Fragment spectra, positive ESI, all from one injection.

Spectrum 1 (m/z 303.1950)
257.1896/1000 = C18H25O+ loss of CH2O2
303.1947/475 = C19H27O3+ precursor
123.0805/311 = C8H11O+
258.1929/241
147.1169/231 = C11H15+
239.1791/215 = C18H23+ loss of CH2O2 + H2O
149.0961/197 = C10H13O+
131.0857/144 = C10H11+
285.1844/126 = C19H25O2+ loss of H2O
149.1326/125 = C11H17+
107.0855/102 = C8H11+
180.1018/98
135.1169/91 = C10H15+
213.1638/88 = C16H21+ loss of C3H6O3
175.1118/85 = C12H15O+
81.0700/83 = C6H9+
95.0854/77 = C7H11+
105.0699/76 = C8H9+
109.1012/69 = C8H13+
151.1118/68 = C10H15O+
163.1115/65 = C11H15O+
145.1013/64 = C11H13+
215.1794/62 = C16H23+ loss of C3H4O3
133.1014/61 = C10H13+
121.1013/59 = C9H13+
193.1225/59 = C12H17O2+
148.1246/59
183.1171/58 = C14H15+
Annotation: Likely formula C19H26O3 ([M+H]+, ion C19H27O3+). RT 4.8 min.
Chance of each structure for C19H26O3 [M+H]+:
CC12CCCC3(OC1=O)C2CCC12CC(=O)C(CCC13C)C2, p=0.13
CC12CCCC3(COC1=O)C1CCC4CC1(CCC23)CC4=O, p=0.11
something else, p=0.76

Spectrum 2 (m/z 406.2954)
371.2582/1000 = C24H35O3+ loss of H2O + NH3
325.2522/727 = C23H33O+ loss of CH7NO3
147.1170/354 = C11H15+
372.2615/336
389.2685/227 = C24H37O4+ loss of NH3
353.2474/227 = C24H33O2+ loss of 2 H2O + NH3
326.2555/215
145.1013/150 = C11H13+
335.2364/98 = C24H31O+ loss of H9NO3
307.2412/89 = C23H31+ loss of CH9NO4
355.2629/86
390.2722/81
373.2711/74
354.2509/71
165.1275/66 = C11H17O+
161.1325/66 = C12H17+
199.1485/65 = C15H19+
159.1169/64 = C12H15+
213.1641/57 = C16H21+
211.1483/47 = C16H19+
309.2565/45 = C23H33+ loss of CH7NO4
148.1202/45
133.1014/42 = C10H13+
107.0855/35
336.2403/33
197.1329/31
105.0699/30
119.0857/30
Annotation: Likely formula C24H36O4 ([M+NH4]+, ion C24H40NO4+). Class: Steroids and steroid derivatives. RT 4.9 min.
Chance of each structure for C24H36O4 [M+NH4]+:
3,12-Diketocholanic acid, CC(CCC(=O)O)C1CCC2C3CCC4CC(=O)CCC4(C)C3CC(=O)C12C, p=0.45
3,7-Diketocholanic acid, CC(CCC(=O)O)C1CCC2C3C(=O)CC4CC(=O)CCC4(C)C3CCC12C, p=0.07
something else, p=0.48

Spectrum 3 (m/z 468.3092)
184.0736/1000 = C5H15NO4P+
104.1070/579 = C5H14NO+
86.0965/159 = C5H12N+
468.3095/77 = C22H47NO7P+ precursor
185.0771/64
125.0001/57 = C2H6O4P+
60.0812/37
105.1104/35
450.2984/29
285.2421/24
95.0855/23
191.1796/20
109.1013/19
121.1013/14
81.0701/14
135.1172/14
187.1485/13
119.0858/13
355.2633/13
203.1797/12
147.1172/11
233.1536/11
161.1321/11
451.3043/11
133.1015/11
173.1324/10
Annotation: Lipid: LPC 14:0 (C22H46NO7P, [M+H]+). RT 4.9 min.

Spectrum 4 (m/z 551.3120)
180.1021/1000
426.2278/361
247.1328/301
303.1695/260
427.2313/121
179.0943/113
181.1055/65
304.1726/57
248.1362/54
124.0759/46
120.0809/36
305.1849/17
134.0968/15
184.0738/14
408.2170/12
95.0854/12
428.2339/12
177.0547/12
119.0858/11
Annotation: Unassigned. RT 4.9 min.

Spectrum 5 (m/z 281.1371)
135.0807/1000 = C9H11O+
107.0856/479 = C8H11+
69.0338/383 = C4H5O+
136.0841/120
85.0285/116 = C4H5O2+
83.0493/103 = C5H7O+
57.0340/101 = C3H5O+
129.0548/99 = C6H9O3+
119.0857/97 = C9H11+
111.0442/94 = C6H7O2+
147.0654/78 = C6H11O4+
61.0289/78 = C2H5O2+
91.0390/61 = C3H7O3+
108.0890/53
81.0337/51 = C5H5O+
81.0701/50 = C6H9+
95.0855/47 = C7H11+
55.0548/41 = C4H7+
69.0702/40 = C5H9+
71.0859/35
256.0036/34
67.0546/32
99.0441/31
87.0443/30
57.0704/29
109.1025/24
105.0711/23
83.0863/22
Annotation: Composition C15H21O5+; not identified further. RT 4.9 min.
Chance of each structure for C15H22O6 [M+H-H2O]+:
Cc1ccc(C2OC(CO)C(O)C(C(O)CO)O2)cc1C, p=0.27
Cc1ccc(C2OCC(O)C(C(O)C(O)CO)O2)cc1C, p=0.09
Cc1ccc(C2OCC(O)C(C(O)C(O)CO)O2)c(C)c1, p=0.07
something else, p=0.57

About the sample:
Source: Mus musculus
Acquired on: Q-Exactive
Preparation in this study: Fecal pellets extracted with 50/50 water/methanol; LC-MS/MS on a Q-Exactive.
This injection: setting: In chamber; medium: high-fat diet; latitude and longitude as deposited: 32.84 N, 117.26 W; genotype: LDLR knockout; dose: 8 weeks; time: collection 10; material: feces; extract: 50/50 water/methanol; cage: 2; treatment: intermittent hypoxia (IHH)
Data set: Mouse Fecal Metabolites
